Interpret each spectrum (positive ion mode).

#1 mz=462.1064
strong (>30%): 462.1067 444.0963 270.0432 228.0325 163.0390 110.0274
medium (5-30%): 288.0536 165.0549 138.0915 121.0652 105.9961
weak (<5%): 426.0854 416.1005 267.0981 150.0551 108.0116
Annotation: Ion formula C18H24NO11S+; adduct and structure open. tR 2.0 min.
Fragment ions: 105.9961 C2H4NO2S+ | 108.0116 C2H6NO2S+ | 110.0274 C2H8NO2S+ | 121.0652 C8H9O+ | 138.0915 C8H12NO+ | 163.0390 C9H7O3+ | 165.0549 C9H9O3+ | 228.0325 C9H10NO4S+ | 270.0432 C11H12NO5S+ | 288.0536 C11H14NO6S+ | 416.1005 C17H22NO9S+ (CH2O2 lost) | 444.0963 C18H22NO10S+ (H2O lost) | 462.1067 C18H24NO11S+ precursor

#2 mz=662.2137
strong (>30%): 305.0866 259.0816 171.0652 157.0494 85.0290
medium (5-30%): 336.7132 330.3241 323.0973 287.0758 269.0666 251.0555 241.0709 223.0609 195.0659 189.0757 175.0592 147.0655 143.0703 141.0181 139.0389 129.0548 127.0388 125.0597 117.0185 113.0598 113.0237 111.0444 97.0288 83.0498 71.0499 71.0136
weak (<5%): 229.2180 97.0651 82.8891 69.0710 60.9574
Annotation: Ion C24H40NO20+, likely [M+NH4]+ of C24H36O20; structure open. Likely class: Organooxygen compounds. tR 2.2 min.
Fragment ions: 71.0136 C3H3O2+ | 71.0499 C4H7O+ | 83.0498 C5H7O+ | 85.0290 C4H5O2+ | 97.0288 C5H5O2+ | 97.0651 C6H9O+ | 111.0444 C6H7O2+ | 113.0237 C5H5O3+ | 113.0598 C6H9O2+ | 117.0185 C4H5O4+ | 125.0597 C7H9O2+ | 127.0388 C6H7O3+ | 129.0548 C6H9O3+ | 139.0389 C7H7O3+ | 141.0181 C6H5O4+ | 143.0703 C7H11O3+ | 147.0655 C6H11O4+ | 157.0494 C7H9O4+ | 171.0652 C8H11O4+ | 189.0757 C8H13O5+ | 195.0659 C10H11O4+ | 223.0609 C11H11O5+ | 241.0709 C11H13O6+ | 251.0555 C12H11O6+ | 259.0816 C11H15O7+ | 269.0666 C12H13O7+ | 287.0758 C12H15O8+ | 305.0866 C12H17O9+ | 323.0973 C12H19O10+

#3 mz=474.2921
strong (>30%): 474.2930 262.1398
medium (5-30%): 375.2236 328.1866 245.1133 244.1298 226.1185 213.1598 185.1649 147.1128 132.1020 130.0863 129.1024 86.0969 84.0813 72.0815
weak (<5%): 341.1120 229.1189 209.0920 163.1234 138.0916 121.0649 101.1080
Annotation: Ion C21H40N5O7+, likely [M+H]+ of C21H39N5O7; structure open. Likely class: Polypeptides. tR 2.3 min.
Fragment ions: 72.0815 C4H10N+ | 84.0813 C5H10N+ | 86.0969 C5H12N+ | 121.0649 C8H9O+ | 129.1024 C6H13N2O+ | 130.0863 C6H12NO2+ | 132.1020 C6H14NO2+ | 138.0916 C8H12NO+ | 147.1128 C6H15N2O2+ | 185.1649 C10H21N2O+ | 213.1598 C11H21N2O2+ | 226.1185 C10H16N3O3+ | 244.1298 C10H18N3O4+ | 245.1133 C10H17N2O5+ | 262.1398 C10H20N3O5+ | 328.1866 C15H26N3O5+ | 375.2236 C16H31N4O6+ (C5H9NO lost) | 474.2930 C21H40N5O7+ precursor

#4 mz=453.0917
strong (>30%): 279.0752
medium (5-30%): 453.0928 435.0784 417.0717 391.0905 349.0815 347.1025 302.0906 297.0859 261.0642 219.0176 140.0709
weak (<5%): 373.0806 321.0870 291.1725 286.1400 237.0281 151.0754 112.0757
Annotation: Level 4: C15H13FN8O8 | [M+H]+. tR 2.3 min.
Fragment ions: 140.0709 C7H10NO2+ | 279.0752 C9H8FN8O2+ | 297.0859 C9H10FN8O3+ | 347.1025 C13H12FN8O3+ | 349.0815 C12H10FN8O4+ | 391.0905 C14H12FN8O5+ (CH2O3 lost) | 417.0717 C15H10FN8O6+ (2 H2O lost) | 453.0928 C15H14FN8O8+ precursor

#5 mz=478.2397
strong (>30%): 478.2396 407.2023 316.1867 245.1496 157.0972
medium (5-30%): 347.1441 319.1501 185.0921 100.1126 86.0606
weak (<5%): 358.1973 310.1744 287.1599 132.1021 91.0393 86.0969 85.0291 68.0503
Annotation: Ion C20H36N3O10+, likely [M+H]+ of C20H35N3O10; structure open. Likely class: Carboxylic acids and derivatives. tR 2.3 min.
Fragment ions: 68.0503 C4H6N+ | 86.0606 C4H8NO+ | 86.0969 C5H12N+ | 100.1126 C6H14N+ | 157.0972 C7H13N2O2+ | 185.0921 C8H13N2O3+ | 245.1496 C11H21N2O4+ | 287.1599 C13H23N2O5+ | 316.1867 C14H26N3O5+ | 319.1501 C13H23N2O7+ | 358.1973 C16H28N3O6+ | 407.2023 C17H31N2O9+ (C3H5NO lost) | 478.2396 C20H36N3O10+ precursor

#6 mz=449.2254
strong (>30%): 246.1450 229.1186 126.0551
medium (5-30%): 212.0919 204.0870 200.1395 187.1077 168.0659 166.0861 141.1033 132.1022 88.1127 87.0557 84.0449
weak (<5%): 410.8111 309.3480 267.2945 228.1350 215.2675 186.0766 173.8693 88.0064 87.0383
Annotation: Ion formula C18H33N4O9+; adduct and structure open. tR 2.4 min.
Fragment ions: 84.0449 C4H6NO+ | 87.0557 C3H7N2O+ | 88.1127 C5H14N+ | 126.0551 C6H8NO2+ | 132.1022 C6H14NO2+ | 141.1033 C7H13N2O+ | 166.0861 C9H12NO2+ | 168.0659 C8H10NO3+ | 186.0766 C8H12NO4+ | 187.1077 C8H15N2O3+ | 200.1395 C9H18N3O2+ | 204.0870 C8H14NO5+ | 212.0919 C10H14NO4+ | 228.1350 C10H18N3O3+ | 229.1186 C10H17N2O4+ | 246.1450 C10H20N3O4+

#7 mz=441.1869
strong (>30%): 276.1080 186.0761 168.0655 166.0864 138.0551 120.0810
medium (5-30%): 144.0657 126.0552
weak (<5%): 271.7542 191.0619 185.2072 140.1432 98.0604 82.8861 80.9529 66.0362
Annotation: Ion C20H29N2O9+, likely [M+H]+ of C20H28N2O9; structure open. tR 2.5 min.
Fragment ions: 120.0810 C8H10N+ | 126.0552 C6H8NO2+ | 138.0551 C7H8NO2+ | 140.1432 C9H18N+ | 144.0657 C6H10NO3+ | 166.0864 C9H12NO2+ | 168.0655 C8H10NO3+ | 186.0761 C8H12NO4+ | 276.1080 C11H18NO7+

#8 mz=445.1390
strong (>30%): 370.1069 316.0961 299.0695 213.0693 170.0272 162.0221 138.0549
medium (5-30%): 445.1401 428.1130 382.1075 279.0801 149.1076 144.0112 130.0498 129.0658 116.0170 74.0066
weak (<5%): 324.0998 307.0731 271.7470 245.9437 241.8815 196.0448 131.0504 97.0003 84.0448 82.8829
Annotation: Ion C17H25N4O8S+, likely [M+H]+ of C17H24N4O8S; structure open. Likely class: Carboxylic acids and derivatives. tR 2.8 min.
Ranked candidates for C17H24N4O8S [M+H]+: NC(CCC(=O)NC(CSCCCN1C(=O)C=CC1=O)C(=O)NCC(=O)O)C(=O)O (in silico) 15% | CC1=CC(=O)N(CCSCC(NC(=O)CCC(N)C(=O)O)C(=O)NCC(=O)O)C1=O (in silico) 3% | not listed 82%
Fragment ions: 74.0066 C2H4NS+ | 84.0448 C4H6NO+ | 116.0170 C4H6NOS+ | 129.0658 C5H9N2O2+ | 130.0498 C5H8NO3+ | 138.0549 C7H8NO2+ | 144.0112 C5H6NO2S+ | 149.1076 C9H13N2+ | 162.0221 C5H8NO3S+ | 170.0272 C7H8NO2S+ | 279.0801 C13H15N2O3S+ | 299.0695 C12H15N2O5S+ | 316.0961 C12H18N3O5S+ | 370.1069 C15H20N3O6S+ (C2H5NO2 lost) | 382.1075 C16H20N3O6S+ (CH5NO2 lost) | 428.1130 C17H22N3O8S+ (NH3 lost) | 445.1401 C17H25N4O8S+ precursor

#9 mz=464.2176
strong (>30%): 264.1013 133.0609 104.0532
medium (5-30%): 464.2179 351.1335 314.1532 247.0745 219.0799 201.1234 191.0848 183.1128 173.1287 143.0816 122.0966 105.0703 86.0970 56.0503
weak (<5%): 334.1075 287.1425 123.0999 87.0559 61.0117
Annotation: Ion C18H34N5O7S+, likely [M+H]+ of C18H33N5O7S; structure open. Likely class: Polypeptides. tR 3.0 min.
Ranked candidates for C18H33N5O7S [M+H]+: CCC(C)C(N)C(=O)NC(CO)C(=O)NC(CCSC)C(=O)NC(CC(N)=O)C(=O)O (in silico) 13% | not listed 87%
Fragment ions: 56.0503 C3H6N+ | 86.0970 C5H12N+ | 104.0532 C4H10NS+ | 105.0703 C8H9+ | 122.0966 C8H12N+ | 133.0609 C4H9N2O3+ | 143.0816 C6H11N2O2+ | 173.1287 C8H17N2O2+ | 183.1128 C9H15N2O2+ | 191.0848 C7H15N2O2S+ | 201.1234 C9H17N2O3+ | 247.0745 C9H15N2O4S+ | 264.1013 C9H18N3O4S+ | 314.1532 C14H24N3O3S+ | 351.1335 C12H23N4O6S+ | 464.2179 C18H34N5O7S+ precursor

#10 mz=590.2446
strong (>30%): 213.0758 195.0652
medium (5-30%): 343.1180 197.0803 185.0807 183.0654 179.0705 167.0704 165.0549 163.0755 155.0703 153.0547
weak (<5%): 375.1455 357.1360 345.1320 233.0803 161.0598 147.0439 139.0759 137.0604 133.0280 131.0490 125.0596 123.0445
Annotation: Ion C26H40NO14+, likely [M+NH4]+ of C26H36O14; structure open. Likely class: Lignan glycosides. tR 3.2 min.
Fragment ions: 125.0596 C7H9O2+ | 131.0490 C9H7O+ | 153.0547 C8H9O3+ | 155.0703 C8H11O3+ | 163.0755 C10H11O2+ | 165.0549 C9H9O3+ | 167.0704 C9H11O3+ | 179.0705 C10H11O3+ | 183.0654 C9H11O4+ | 185.0807 C9H13O4+ | 195.0652 C10H11O4+ | 197.0803 C10H13O4+ | 213.0758 C10H13O5+

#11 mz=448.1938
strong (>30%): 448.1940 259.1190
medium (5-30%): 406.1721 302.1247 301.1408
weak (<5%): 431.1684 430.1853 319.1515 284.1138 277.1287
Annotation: Ion C19H26N7O6+, likely [M+H]+ of C19H25N7O6; structure open. Likely class: Carboxylic acids and derivatives. tR 3.2 min.
Ranked candidates for C19H25N7O6 [M+H]+: NC1=NC2NCC(CNc3ccc(C(=O)NC(CCC(=O)O)C(=O)O)cc3)NC2C(=O)N1 13% | NC1(CNc2ccc(C(=O)NC(CCC(=O)O)C(=O)O)cc2)NC(=O)C2=C(NCCN2)N1 3% | not listed 84%
Fragment ions: 259.1190 C13H15N4O2+ | 302.1247 C14H16N5O3+ | 319.1515 C14H19N6O3+ | 406.1721 C18H24N5O6+ (CH2N2 lost) | 431.1684 C19H23N6O6+ (NH3 lost) | 448.1940 C19H26N7O6+ precursor

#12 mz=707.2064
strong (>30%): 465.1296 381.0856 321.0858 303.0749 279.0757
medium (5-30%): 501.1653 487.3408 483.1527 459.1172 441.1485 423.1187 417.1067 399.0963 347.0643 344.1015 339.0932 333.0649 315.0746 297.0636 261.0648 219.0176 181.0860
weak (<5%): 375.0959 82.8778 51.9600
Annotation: Unknown. tR 3.3 min.

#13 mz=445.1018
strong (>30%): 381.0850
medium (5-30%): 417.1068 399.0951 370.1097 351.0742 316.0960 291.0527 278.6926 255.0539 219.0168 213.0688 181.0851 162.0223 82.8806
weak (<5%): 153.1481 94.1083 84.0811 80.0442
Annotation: Unassigned. tR 3.3 min.

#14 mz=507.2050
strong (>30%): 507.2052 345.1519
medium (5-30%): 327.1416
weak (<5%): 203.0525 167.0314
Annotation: Ion C20H36NaO13+, likely [M+Na]+ of C20H36O13; structure open. tR 3.3 min.
Fragment ions: 167.0314 C6H8NaO4+ | 327.1416 C14H24NaO7+ | 345.1519 C14H26NaO8+ | 507.2052 C20H36NaO13+ precursor

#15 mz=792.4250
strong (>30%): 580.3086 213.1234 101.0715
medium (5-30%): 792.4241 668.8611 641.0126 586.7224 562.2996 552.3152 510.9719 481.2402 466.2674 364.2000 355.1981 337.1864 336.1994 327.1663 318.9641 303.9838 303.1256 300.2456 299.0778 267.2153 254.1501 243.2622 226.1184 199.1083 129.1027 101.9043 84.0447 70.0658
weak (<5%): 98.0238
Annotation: Ion C36H58N9O11+, likely [M+H]+ of C36H57N9O11; structure open. tR 3.3 min.
Fragment ions: 70.0658 C4H8N+ | 84.0447 C4H6NO+ | 98.0238 C4H4NO2+ | 101.0715 C4H9N2O+ | 129.1027 C6H13N2O+ | 199.1083 C9H15N2O3+ | 213.1234 C10H17N2O3+ | 226.1184 C10H16N3O3+ | 254.1501 C12H20N3O3+ | 299.0778 C14H11N4O4+ | 336.1994 C11H26N7O5+ | 337.1864 C15H29O8+ | 355.1981 C16H27N4O5+ | 364.2000 C18H22N9+ | 552.3152 C25H42N7O7+ | 580.3086 C26H42N7O8+ | 792.4241 C36H58N9O11+ precursor

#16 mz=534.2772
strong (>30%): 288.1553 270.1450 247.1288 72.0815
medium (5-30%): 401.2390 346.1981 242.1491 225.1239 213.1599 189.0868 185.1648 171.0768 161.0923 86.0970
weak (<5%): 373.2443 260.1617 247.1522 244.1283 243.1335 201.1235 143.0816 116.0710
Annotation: Ion C22H40N5O10+, likely [M+H]+ of C22H39N5O10; structure open. Likely class: Carboxylic acids and derivatives. tR 3.3 min.
Ranked candidates for C22H39N5O10 [M+H]+: CC(C)CC(NC(=O)C(NC(=O)C(NC(=O)C(N)CO)C(C)O)C(C)C)C(=O)NC(CC(=O)O)C(=O)O (in silico) 11% | not listed 89%
Fragment ions: 72.0815 C4H10N+ | 86.0970 C5H12N+ | 161.0923 C6H13N2O3+ | 171.0768 C7H11N2O3+ | 185.1648 C10H21N2O+ | 189.0868 C7H13N2O4+ | 213.1599 C11H21N2O2+ | 225.1239 C11H17N2O3+ | 247.1288 C10H19N2O5+ | 270.1450 C12H20N3O4+ | 288.1553 C12H22N3O5+ | 346.1981 C15H28N3O6+ | 373.2443 C17H33N4O5+

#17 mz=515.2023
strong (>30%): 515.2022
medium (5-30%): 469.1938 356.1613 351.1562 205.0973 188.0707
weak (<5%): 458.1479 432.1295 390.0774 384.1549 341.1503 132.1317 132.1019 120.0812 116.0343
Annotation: Ion formula C26H31N2O9+; adduct and structure open. tR 3.4 min.
Fragment ions: 116.0343 C4H6NO3+ | 120.0812 C8H10N+ | 132.1019 C6H14NO2+ | 188.0707 C11H10NO2+ | 205.0973 C11H13N2O2+ | 341.1503 C19H21N2O4+ | 351.1562 C17H23N2O6+ | 356.1613 C21H24O5+• | 432.1295 C21H22NO9+ (C5H9N lost) | 515.2022 C26H31N2O9+ precursor

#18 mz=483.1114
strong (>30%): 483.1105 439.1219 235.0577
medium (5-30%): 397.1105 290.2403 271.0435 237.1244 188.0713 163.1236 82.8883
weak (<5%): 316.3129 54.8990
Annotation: Ion C19H24NaO13+, likely [M+Na]+ of C19H24O13; structure open. tR 3.4 min.
Fragment ions: 235.0577 C10H12NaO5+ | 237.1244 C15H18NaO+ | 271.0435 C9H12NaO8+ | 397.1105 C16H22NaO10+ (C3H2O3 lost) | 439.1219 C18H24NaO11+ (CO2 lost) | 483.1105 C19H24NaO13+ precursor

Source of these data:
Source given for the study: Viridiplantae
Mass spectrometer: Orbitrap Fusion
Study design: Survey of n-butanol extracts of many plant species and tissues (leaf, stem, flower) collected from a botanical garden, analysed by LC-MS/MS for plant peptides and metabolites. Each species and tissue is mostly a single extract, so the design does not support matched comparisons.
Setting: botanical garden, adult live plants
Data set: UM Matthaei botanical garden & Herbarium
